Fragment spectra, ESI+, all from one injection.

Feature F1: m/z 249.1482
  249.1473 | 100 C15H21O3+ (precursor)
  231.1372 | 45 C15H19O2+ (loss of H2O)
  231.1011 | 20
  213.1270 | 15 C15H17O+ (loss of 2 H2O)
  203.1421 | 29 C14H19O+ (loss of CH2O2)
  203.1061 | 18 C13H15O2+ (loss of C2H6O)
  189.1269 | 27 C13H17O+ (loss of C2H4O2)
  185.1319 | 18 C14H17+ (loss of CH2O2 + H2O)
  157.1009 | 17 C12H13+ (loss of C3H8O3)
  145.1007 | 18
  135.0800 | 19 C9H11O+
  133.1008 | 16
  119.0852 | 15 C9H11+
  105.0697 | 15 C8H9+
Annotation: C15H21O3+; most likely C15H20O3 as [M+H]+. No structure assigned. Likely class: Prenol lipids. Confidence 0.81. Elutes at 7.3 min.

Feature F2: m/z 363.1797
  363.1772 | 100 C20H27O6+ (precursor)
  345.2061 | 15
  345.1685 | 42 C20H25O5+ (loss of H2O)
  327.1581 | 19 C20H23O4+ (loss of 2 H2O)
  317.1741 | 15 C19H25O4+ (loss of CH2O2)
  299.1631 | 21 C19H23O3+ (loss of CH2O2 + H2O)
  159.1172 | 11 C12H15+
  157.1010 | 12 C12H13+
  135.0798 | 12 C9H11O+
  121.1010 | 13
  109.1011 | 12 C8H13+
  107.0852 | 14 C8H11+
  105.0698 | 11 C8H9+
  93.0699 | 12 C7H9+
Annotation: Ion formula C20H27O6+; adduct and structure open. Confidence 1.00. Elutes at 7.3 min.

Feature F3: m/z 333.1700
  333.1669 | 100 C19H25O5+ (precursor)
  315.1944 | 23
  315.1577 | 34 C19H23O4+ (loss of H2O)
  297.1842 | 17
  287.1633 | 23 C18H23O3+ (loss of CH2O2)
  269.1530 | 18 C18H21O2+ (loss of CH2O2 + H2O)
  159.1167 | 13 C12H15+
  145.1009 | 17
  133.1010 | 13
  119.0854 | 13 C9H11+
  109.0647 | 13 C7H9O+
  107.0854 | 15 C8H11+
  105.0698 | 13 C8H9+
  95.0853 | 15 C7H11+
Annotation: Ion formula C19H25O5+; adduct and structure open. Confidence 0.96. Elutes at 7.3 min.

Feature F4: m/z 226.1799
  226.1797 | 100 C13H24NO2+ (precursor)
  208.1691 | 10 C13H22NO+ (loss of H2O)
  198.1847 | 10
  181.1583 | 11 C12H21O+ (loss of CH3NO)
  180.1743 | 70 C12H22N+ (loss of CH2O2)
  163.1478 | 32 C12H19+ (loss of CH5NO2)
  162.0071 | 9
  121.1009 | 15
  107.0853 | 17 C8H11+
  97.1010 | 14 C7H13+
  95.0853 | 20 C7H11+
  93.0697 | 10 C7H9+
  83.0855 | 20 C6H11+
  81.0699 | 23 C6H9+
Annotation: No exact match. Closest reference: Brassylic acid, O=C(O)CCCCCCCCCCCC(=O)O ([M+H-H2O]+ 227.1642), shifted by -0.9840 (+HN -O). Ion formula C13H24NO2+. Treat the relationship as a lead only. Elutes at 7.3 min.

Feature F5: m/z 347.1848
  347.1831 | 100 C20H27O5+ (precursor)
  329.1737 | 38 C20H25O4+ (loss of H2O)
  311.1628 | 13 C20H23O3+ (loss of 2 H2O)
  301.1788 | 18 C19H25O3+ (loss of CH2O2)
  283.1686 | 19 C19H23O2+ (loss of CH2O2 + H2O)
  273.1841 | 15 C18H25O2+ (loss of C2H2O3)
  255.1741 | 11 C18H23O+ (loss of C2H4O4)
  211.1476 | 15 C16H19+
  157.1008 | 10 C12H13+
  145.1007 | 10
  131.0851 | 10 C10H11+
  119.0853 | 9 C9H11+
  107.0851 | 14 C8H11+
  105.0697 | 10 C8H9+
Annotation: Ion formula C20H27O5+; adduct and structure open. Confidence 1.00. Elutes at 7.3 min.

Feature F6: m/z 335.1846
  335.1831 | 100 C19H27O5+ (precursor)
  317.1740 | 61 C19H25O4+ (loss of H2O)
  299.1631 | 34 C19H23O3+ (loss of 2 H2O)
  289.1789 | 23 C18H25O3+ (loss of CH2O2)
  271.1686 | 44 C18H23O2+ (loss of CH2O2 + H2O)
  159.1163 | 20 C12H15+
  157.1009 | 22 C12H13+
  145.1010 | 23
  133.1009 | 25
  123.0802 | 20 C8H11O+
  121.1010 | 24
  109.0644 | 23 C7H9O+
  107.0852 | 29 C8H11+
  105.0698 | 21 C8H9+
Annotation: Ion formula C19H27O5+; adduct and structure open. Confidence 1.00. Elutes at 7.3 min.

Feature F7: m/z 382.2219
  365.1943 | 69 C20H29O6+ (loss of NH3)
  365.1570 | 26
  347.1838 | 100 C20H27O5+ (loss of H2O + NH3)
  347.1468 | 30
  329.1728 | 64 C20H25O4+ (loss of 2 H2O + NH3)
  319.1886 | 37 C19H27O4+ (loss of CH5NO2)
  319.1521 | 24 C18H23O5+ (loss of C2H9NO)
  311.1618 | 20
  301.1781 | 55 C19H25O3+ (loss of CH7NO3)
  287.1624 | 26 C18H23O3+ (loss of C2H9NO3)
  283.1682 | 30 C19H23O2+ (loss of CH9NO4)
  273.1828 | 20
  145.1008 | 18
  107.0851 | 19 C8H11+
Annotation: C20H32NO6+; most likely C20H28O6 as [M+NH4]+. No structure assigned. Confidence 0.98. Elutes at 7.3 min.

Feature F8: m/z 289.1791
  289.1790 | 100 C18H25O3+ (precursor)
  271.1686 | 63 C18H23O2+ (loss of H2O)
  248.1608 | 25
  243.1738 | 25 C17H23O+ (loss of CH2O2)
  240.1304 | 31
  229.1582 | 29 C16H21O+ (loss of C2H4O2)
  189.1266 | 21 C13H17O+
  187.1114 | 30 C13H15O+
  185.1325 | 21 C14H17+
  171.1163 | 21 C13H15+
  159.1162 | 23 C12H15+
  149.0958 | 83 C10H13O+
  145.1008 | 21
  135.0801 | 29 C9H11O+
Annotation: Ion formula C18H25O3+; adduct and structure open. Confidence 1.00. Elutes at 7.3 min.

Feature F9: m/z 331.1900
  331.1879 | 100 C20H27O4+ (precursor)
  313.1785 | 18 C20H25O3+ (loss of H2O)
  313.1417 | 8
  295.1683 | 8 C20H23O2+ (loss of 2 H2O)
  285.1840 | 9 C19H25O2+ (loss of CH2O2)
  285.1487 | 7 C18H21O3+ (loss of C2H6O)
  271.1295 | 13
  267.1720 | 7
  267.1395 | 7
  119.0853 | 7 C9H11+
  107.0852 | 10 C8H11+
  105.0696 | 6 C8H9+
  95.0853 | 7 C7H11+
  93.0698 | 6 C7H9+
Annotation: Ion formula C20H27O4+; adduct and structure open. Confidence 0.97. Elutes at 7.3 min.

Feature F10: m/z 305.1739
  305.1733 | 52 C18H25O4+ (precursor)
  287.1631 | 24 C18H23O3+ (loss of H2O)
  269.1526 | 8 C18H21O2+ (loss of 2 H2O)
  259.1683 | 12 C17H23O2+ (loss of CH2O2)
  247.1319 | 9 C15H19O3+ (loss of C3H6O)
  245.1528 | 35 C16H21O2+ (loss of C2H4O2)
  241.1580 | 7 C17H21O+ (loss of CH2O2 + H2O)
  229.1215 | 7 C15H17O2+ (loss of C3H8O2)
  227.1425 | 10 C16H19O+ (loss of C2H6O3)
  201.1268 | 10 C14H17O+
  195.1006 | 7 C11H15O3+
  191.1062 | 10 C12H15O2+
  173.0956 | 100 C12H13O+
  159.1164 | 9 C12H15+
Annotation: Ion formula C18H25O4+; adduct and structure open. Confidence 1.00. Elutes at 7.4 min.

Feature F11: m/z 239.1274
  239.1265 | 68 C13H19O4+ (precursor)
  221.1166 | 34 C13H17O3+ (loss of H2O)
  197.1164 | 49 C11H17O3+ (loss of C2H2O)
  181.0853 | 40 C10H13O3+ (loss of C3H6O)
  179.1063 | 100 C11H15O2+ (loss of C2H4O2)
  163.0750 | 32 C10H11O2+ (loss of C3H8O2)
  151.1114 | 32 C10H15O+ (loss of C3H4O3)
  133.1008 | 35
  125.0958 | 35 C8H13O+
  111.0801 | 44 C7H11O+
  109.1009 | 75 C8H13+
  107.0853 | 56 C8H11+
  95.0853 | 28 C7H11+
  83.0854 | 76 C6H11+
Annotation: Ion formula C13H19O4+; adduct and structure open. Confidence 1.00. Elutes at 7.4 min.

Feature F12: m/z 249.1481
  249.1469 | 100 C15H21O3+ (precursor)
  231.1372 | 55 C15H19O2+ (loss of H2O)
  231.1013 | 26
  203.1425 | 40 C14H19O+ (loss of CH2O2)
  203.1061 | 24 C13H15O2+ (loss of C2H6O)
  189.1267 | 29 C13H17O+ (loss of C2H4O2)
  185.1322 | 23 C14H17+ (loss of CH2O2 + H2O)
  161.0957 | 20 C11H13O+ (loss of C4H8O2)
  159.1164 | 31 C12H15+ (loss of C3H6O3)
  145.1008 | 31
  133.1008 | 27
  131.0853 | 22 C10H11+
  119.0853 | 33 C9H11+
  105.0696 | 24 C8H9+
Annotation: Ion formula C15H21O3+; adduct and structure open. Confidence 1.00. Elutes at 7.4 min.

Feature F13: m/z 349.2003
  349.1992 | 100 C20H29O5+ (precursor)
  331.1894 | 60 C20H27O4+ (loss of H2O)
  331.1519 | 25
  313.1785 | 28 C20H25O3+ (loss of 2 H2O)
  285.1839 | 27 C19H25O2+ (loss of CH2O2 + H2O)
  285.1477 | 19 C18H21O3+ (loss of C2H8O2)
  271.1686 | 18 C18H23O2+ (loss of C2H6O3)
  159.1165 | 18 C12H15+
  145.1008 | 21
  133.1008 | 19
  109.0645 | 19 C7H9O+
  107.0853 | 24 C8H11+
  95.0854 | 19 C7H11+
  93.0697 | 18 C7H9+
Annotation: C20H29O5+; most likely C20H28O5 as [M+H]+. No structure assigned. Confidence 0.88. Elutes at 7.4 min.

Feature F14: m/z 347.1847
  347.1827 | 100 C20H27O5+ (precursor)
  329.1735 | 30 C20H25O4+ (loss of H2O)
  311.1631 | 16 C20H23O3+ (loss of 2 H2O)
  301.1786 | 14 C19H25O3+ (loss of CH2O2)
  287.1631 | 8 C18H23O3+ (loss of C2H4O2)
  283.1685 | 17 C19H23O2+ (loss of CH2O2 + H2O)
  171.1162 | 8 C13H15+
  157.1006 | 9 C12H13+
  145.1009 | 8
  133.1013 | 9
  119.0851 | 9 C9H11+
  109.1009 | 8 C8H13+
  107.0852 | 12 C8H11+
  105.0695 | 8 C8H9+
Annotation: Level 4: C20H27O5+. Elutes at 7.4 min.

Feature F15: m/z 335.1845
  335.1831 | 100 C19H27O5+ (precursor)
  317.1735 | 48 C19H25O4+ (loss of H2O)
  299.1628 | 30 C19H23O3+ (loss of 2 H2O)
  289.1789 | 20 C18H25O3+ (loss of CH2O2)
  271.1687 | 26 C18H23O2+ (loss of CH2O2 + H2O)
  145.1010 | 22
  133.1006 | 18
  121.1007 | 20
  119.0853 | 19 C9H11+
  109.1008 | 19 C8H13+
  109.0645 | 19 C7H9O+
  107.0852 | 23 C8H11+
  105.0697 | 17 C8H9+
  95.0853 | 18 C7H11+
Annotation: Ion formula C19H27O5+; adduct and structure open. Confidence 1.00. Elutes at 7.4 min.

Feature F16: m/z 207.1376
  207.1373 | 100 C13H19O2+ (precursor)
  189.1269 | 45 C13H17O+ (loss of H2O)
  189.0904 | 23
  165.1267 | 28 C11H17O+ (loss of C2H2O)
  161.1322 | 32 C12H17+ (loss of CH2O2)
  161.0959 | 22 C11H13O+ (loss of C2H6O)
  149.0958 | 50 C10H13O+ (loss of C3H6O)
  147.1165 | 44 C11H15+ (loss of C2H4O2)
  147.0800 | 21 C10H11O+ (loss of C3H8O)
  133.1008 | 43
  121.1009 | 24
  119.0853 | 37 C9H11+ (loss of C4H8O2)
  107.0853 | 28 C8H11+
  105.0697 | 33 C8H9+
Annotation: Ion formula C13H19O2+; adduct and structure open. Confidence 1.00. Elutes at 7.4 min.

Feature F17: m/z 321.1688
  321.1675 | 100 C18H25O5+ (precursor)
  303.1945 | 25
  303.1578 | 48 C18H23O4+ (loss of H2O)
  285.1474 | 21 C18H21O3+ (loss of 2 H2O)
  275.1634 | 24 C17H23O3+ (loss of CH2O2)
  261.1482 | 19 C16H21O3+ (loss of C2H4O2)
  257.1530 | 24 C17H21O2+ (loss of CH2O2 + H2O)
  175.1111 | 16 C12H15O+
  159.1167 | 16 C12H15+
  145.1008 | 19
  133.1010 | 17
  121.1009 | 16
  119.0851 | 17 C9H11+
  107.0852 | 18 C8H11+
Annotation: C18H25O5+; most likely C18H24O5 as [M+H]+. No structure assigned. Confidence 0.90. Elutes at 7.4 min.

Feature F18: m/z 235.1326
  235.1318 | 100 C14H19O3+ (precursor)
  217.1222 | 56 C14H17O2+ (loss of H2O)
  194.1537 | 32
  193.1220 | 48 C12H17O2+ (loss of C2H2O)
  189.1270 | 45 C13H17O+ (loss of CH2O2)
  179.0699 | 45 C10H11O3+ (loss of C4H8)
  175.1113 | 40 C12H15O+ (loss of C2H4O2)
  175.0749 | 21 C11H11O2+ (loss of C3H8O)
  171.1164 | 24 C13H15+ (loss of CH2O2 + H2O)
  161.1322 | 22 C12H17+ (loss of C2H2O3)
  147.1165 | 23 C11H15+ (loss of C3H4O3)
  133.1009 | 20
  119.0853 | 26 C9H11+
  105.0697 | 23 C8H9+
Annotation: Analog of Terrecyclic Acid (C=C1C(=O)CC2C3CCC(C(=O)O)C12CC3(C)C); mass difference -14.0157, -CH2. Likely C14H18O3, observed as [M+H]+. The link is tentative. Elutes at 7.5 min.

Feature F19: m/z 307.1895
  307.1883 | 66 C18H27O4+ (precursor)
  289.1789 | 61 C18H25O3+ (loss of H2O)
  271.1682 | 27 C18H23O2+ (loss of 2 H2O)
  177.0904 | 20 C11H13O2+
  151.1115 | 67 C10H15O+
  151.0753 | 20 C9H11O2+
  149.0958 | 100 C10H13O+
  135.0801 | 20 C9H11O+
  123.1165 | 20 C9H15+
  123.0801 | 24 C8H11O+
  111.0802 | 33 C7H11O+
  109.1009 | 39 C8H13+
  107.0853 | 21 C8H11+
  83.0490 | 19 C5H7O+
Annotation: Ion formula C18H27O4+; adduct and structure open. Confidence 1.00. Elutes at 7.5 min.

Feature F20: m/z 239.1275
  239.1266 | 19 C13H19O4+ (precursor)
  221.1524 | 5
  221.1166 | 6 C13H17O3+ (loss of H2O)
  197.1167 | 15 C11H17O3+ (loss of C2H2O)
  193.1217 | 4 C12H17O2+ (loss of CH2O2)
  181.0855 | 4 C10H13O3+ (loss of C3H6O)
  179.1061 | 12 C11H15O2+ (loss of C2H4O2)
  163.0750 | 94 C10H11O2+ (loss of C3H8O2)
  111.0802 | 4 C7H11O+
  109.1009 | 6 C8H13+
  107.0853 | 5 C8H11+
  105.0332 | 100 C7H5O+
  83.0490 | 6 C5H7O+
Annotation: C13H19O4+; most likely C13H18O4 as [M+H]+. No structure assigned. Likely class: Benzene and substituted derivatives. Confidence 0.97. Elutes at 7.5 min.

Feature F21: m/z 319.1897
  319.1884 | 100 C19H27O4+ (precursor)
  301.1790 | 37 C19H25O3+ (loss of H2O)
  301.1450 | 37
  283.1683 | 23 C19H23O2+ (loss of 2 H2O)
  273.1818 | 20
  273.1492 | 19
  159.1164 | 20 C12H15+
  157.1003 | 17 C12H13+
  145.1006 | 22
  133.1009 | 19
  131.0851 | 18 C10H11+
  119.0854 | 23 C9H11+
  107.0852 | 20 C8H11+
  95.0853 | 20 C7H11+
Annotation: Ion formula C19H27O4+; adduct and structure open. Confidence 1.00. Elutes at 7.5 min.

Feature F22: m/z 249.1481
  249.1475 | 100 C15H21O3+ (precursor)
  231.1374 | 54 C15H19O2+ (loss of H2O)
  231.1015 | 17
  203.1425 | 42 C14H19O+ (loss of CH2O2)
  203.1066 | 14 C13H15O2+ (loss of C2H6O)
  189.1268 | 24 C13H17O+ (loss of C2H4O2)
  185.1322 | 20 C14H17+ (loss of CH2O2 + H2O)
  175.0752 | 14 C11H11O2+ (loss of C4H10O)
  165.0908 | 17 C10H13O2+ (loss of C5H8O)
  147.0802 | 36 C10H11O+
  145.1010 | 22
  119.0853 | 36 C9H11+
  109.0646 | 16 C7H9O+
  95.0489 | 17 C6H7O+
Annotation: C15H21O3+; most likely C15H20O3 as [M+H]+. No structure assigned. Confidence 0.80. Elutes at 7.5 min.

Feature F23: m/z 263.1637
  263.1633 | 100 C16H23O3+ (precursor)
  245.1530 | 14 C16H21O2+ (loss of H2O)
  217.1220 | 7
  207.1009 | 8
  203.1425 | 12 C14H19O+ (loss of C2H4O2)
  189.0905 | 8 C12H13O2+ (loss of C4H10O)
  185.1319 | 6 C14H17+ (loss of C2H6O3)
  161.0957 | 11 C11H13O+
  159.1166 | 7 C12H15+
  157.1010 | 7 C12H13+
  147.0800 | 12 C10H11O+
  135.0802 | 6 C9H11O+
  133.1008 | 8
  119.0851 | 8 C9H11+
Annotation: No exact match. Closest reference: Damsin, C=C1C(=O)OC2C1CCC(C)C1CCC(=O)C12C ([M+H]+ 249.1485), shifted by +14.0157 (+CH2). Likely C16H22O3, observed as [M+H]+. The scaffold is a hypothesis. Elutes at 7.5 min.

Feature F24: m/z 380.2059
  380.2112 | 31
  363.1796 | 97 C20H27O6+ (loss of NH3)
  363.1414 | 30
  345.2064 | 24
  345.1690 | 100 C20H25O5+ (loss of H2O + NH3)
  327.1581 | 51 C20H23O4+ (loss of 2 H2O + NH3)
  317.1739 | 43 C19H25O4+ (loss of CH5NO2)
  309.1470 | 19 C20H21O3+ (loss of H9NO3)
  299.1629 | 58 C19H23O3+ (loss of CH7NO3)
  285.1475 | 20 C18H21O3+ (loss of C2H9NO3)
  281.1532 | 36 C19H21O2+ (loss of CH9NO4)
  271.1687 | 22 C18H23O2+
  267.1374 | 26 C18H19O2+
  105.0697 | 19 C8H9+
Annotation: C20H30NO6+; most likely C20H26O6 as [M+NH4]+. No structure assigned. Confidence 0.96. Elutes at 7.5 min.

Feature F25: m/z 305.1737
  305.1731 | 100 C18H25O4+ (precursor)
  287.1631 | 41 C18H23O3+ (loss of H2O)
  269.1530 | 13 C18H21O2+ (loss of 2 H2O)
  259.1686 | 33 C17H23O2+ (loss of CH2O2)
  247.1321 | 19 C15H19O3+ (loss of C3H6O)
  245.1531 | 19 C16H21O2+ (loss of C2H4O2)
  229.1219 | 12 C15H17O2+ (loss of C3H8O2)
  227.1426 | 12 C16H19O+ (loss of C2H6O3)
  205.1218 | 14 C13H17O2+
  201.1271 | 12 C14H17O+
  181.0856 | 40 C10H13O3+
  177.1270 | 43 C12H17O+
  159.1165 | 20 C12H15+
  109.0646 | 12 C7H9O+
Annotation: Ion formula C18H25O4+; adduct and structure open. Possibly formed in the source. Confidence 1.00. Elutes at 7.6 min.

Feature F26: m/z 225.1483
  225.1478 | 43 C13H21O3+ (precursor)
  207.1374 | 89 C13H19O2+ (loss of H2O)
  189.1268 | 54 C13H17O+ (loss of 2 H2O)
  179.1425 | 16 C12H19O+ (loss of CH2O2)
  165.1270 | 26 C11H17O+ (loss of C2H4O2)
  161.1320 | 25 C12H17+ (loss of CH2O2 + H2O)
  149.0957 | 84 C10H13O+ (loss of C3H8O2)
  147.1164 | 35 C11H15+ (loss of C2H6O3)
  125.0957 | 27 C8H13O+
  121.1008 | 58
  119.0852 | 19 C9H11+
  109.1009 | 25 C8H13+
  107.0852 | 100 C8H11+
  83.0490 | 23 C5H7O+
Annotation: C13H21O3+; most likely C13H20O3 as [M+H]+. No structure assigned. Confidence 0.80. Elutes at 7.6 min.

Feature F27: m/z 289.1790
  289.1788 | 100 C18H25O3+ (precursor)
  271.1693 | 43 C18H23O2+ (loss of H2O)
  243.1741 | 15 C17H23O+ (loss of CH2O2)
  231.1374 | 79 C15H19O2+ (loss of C3H6O)
  229.1578 | 19 C16H21O+ (loss of C2H4O2)
  213.1270 | 90 C15H17O+ (loss of C3H8O2)
  195.1163 | 25 C15H15+ (loss of C3H10O3)
  187.1112 | 15 C13H15O+
  185.1319 | 27 C14H17+
  171.1168 | 14 C13H15+
  151.0751 | 36 C9H11O2+
  145.1008 | 16
  119.0853 | 15 C9H11+
  109.0646 | 29 C7H9O+
Annotation: Ion formula C18H25O3+; adduct and structure open. Confidence 0.99. Elutes at 7.6 min.

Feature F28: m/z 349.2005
  349.1988 | 68 C20H29O5+ (precursor)
  331.1887 | 76 C20H27O4+ (loss of H2O)
  313.1779 | 46 C20H25O3+ (loss of 2 H2O)
  285.1837 | 100 C19H25O2+ (loss of CH2O2 + H2O)
  285.1478 | 23 C18H21O3+ (loss of C2H8O2)
  229.1220 | 24 C15H17O2+
  205.1217 | 27 C13H17O2+
  145.1008 | 23
  133.1008 | 29
  119.0853 | 37 C9H11+
  111.0438 | 53 C6H7O2+
  105.0695 | 40 C8H9+
  95.0853 | 28 C7H11+
  91.0540 | 23 C7H7+
Annotation: Ion formula C20H29O5+; adduct and structure open. Likely class: Prenol lipids. Confidence 1.00. Elutes at 7.6 min.

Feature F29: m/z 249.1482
  249.1475 | 100 C15H21O3+ (precursor)
  231.1375 | 58 C15H19O2+ (loss of H2O)
  213.1268 | 16 C15H17O+ (loss of 2 H2O)
  207.1376 | 17 C13H19O2+ (loss of C2H2O)
  203.1426 | 29 C14H19O+ (loss of CH2O2)
  189.1270 | 30 C13H17O+ (loss of C2H4O2)
  189.0905 | 16 C12H13O2+ (loss of C3H8O)
  185.1323 | 18 C14H17+ (loss of CH2O2 + H2O)
  171.1166 | 19 C13H15+ (loss of C2H6O3)
  145.1009 | 20
  119.0854 | 18 C9H11+
  107.0853 | 21 C8H11+
  105.0697 | 16 C8H9+
  95.0489 | 84 C6H7O+
Annotation: Ion formula C15H21O3+; adduct and structure open. Likely class: Prenol lipids. Confidence 1.00. Elutes at 7.6 min.

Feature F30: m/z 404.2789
  404.2790 | 100 C24H38NO4+ (precursor)
  387.1775 | 4
  386.2682 | 85 C24H36NO3+ (loss of H2O)
  368.2582 | 22 C24H34NO2+ (loss of 2 H2O)
  214.1584 | 4 C15H20N+
  166.1223 | 11 C10H16NO+
  93.0698 | 4 C7H9+
  84.0807 | 9 C5H10N+
Annotation: C24H38NO4+; most likely C24H37NO4 as [M+H]+. No structure assigned. Confidence 0.97. Elutes at 7.6 min.

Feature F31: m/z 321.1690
  321.1675 | 100 C18H25O5+ (precursor)
  303.1946 | 33
  303.1576 | 47 C18H23O4+ (loss of H2O)
  285.1838 | 19
  285.1475 | 23 C18H21O3+ (loss of 2 H2O)
  275.1637 | 22 C17H23O3+ (loss of CH2O2)
  261.1480 | 19 C16H21O3+ (loss of C2H4O2)
  257.1534 | 23 C17H21O2+ (loss of CH2O2 + H2O)
  243.1374 | 19 C16H19O2+ (loss of C2H6O3)
  215.1429 | 17 C15H19O+
  145.1008 | 19
  119.0852 | 21 C9H11+
  107.0853 | 23 C8H11+
  95.0853 | 20 C7H11+
Annotation: C18H25O5+; most likely C18H24O5 as [M+H]+. No structure assigned. Confidence 0.90. Elutes at 7.6 min.

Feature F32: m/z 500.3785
  483.3525 | 8 C24H51O9+ (loss of NH3)
  468.2967 | 5
  447.3429 | 5
  372.2886 | 27
  354.2784 | 7
  342.2784 | 22
  256.2061 | 10 C18H26N+
  233.1740 | 14 C12H25O4+
  229.1820 | 29 C16H23N+•
  214.1585 | 21 C15H20N+
  175.1325 | 45 C9H19O3+
  117.0907 | 100 C6H13O2+
  115.0751 | 10 C6H11O2+
  99.0800 | 5 C6H11O+
Annotation: Ion formula C24H54NO9+; adduct and structure open. Likely class: Organooxygen compounds. Confidence 0.99. Elutes at 7.6 min.

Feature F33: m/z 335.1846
  335.1825 | 100 C19H27O5+ (precursor)
  317.1737 | 51 C19H25O4+ (loss of H2O)
  299.1997 | 21
  299.1628 | 26 C19H23O3+ (loss of 2 H2O)
  271.1684 | 25 C18H23O2+ (loss of CH2O2 + H2O)
  159.1167 | 21 C12H15+
  145.1007 | 19
  143.1173 | 26
  133.1009 | 22
  119.0852 | 20 C9H11+
  107.0853 | 24 C8H11+
  95.0852 | 19 C7H11+
  93.0697 | 21 C7H9+
  81.0698 | 22 C6H9+
Annotation: Ion formula C19H27O5+; adduct and structure open. Confidence 1.00. Elutes at 7.6 min.
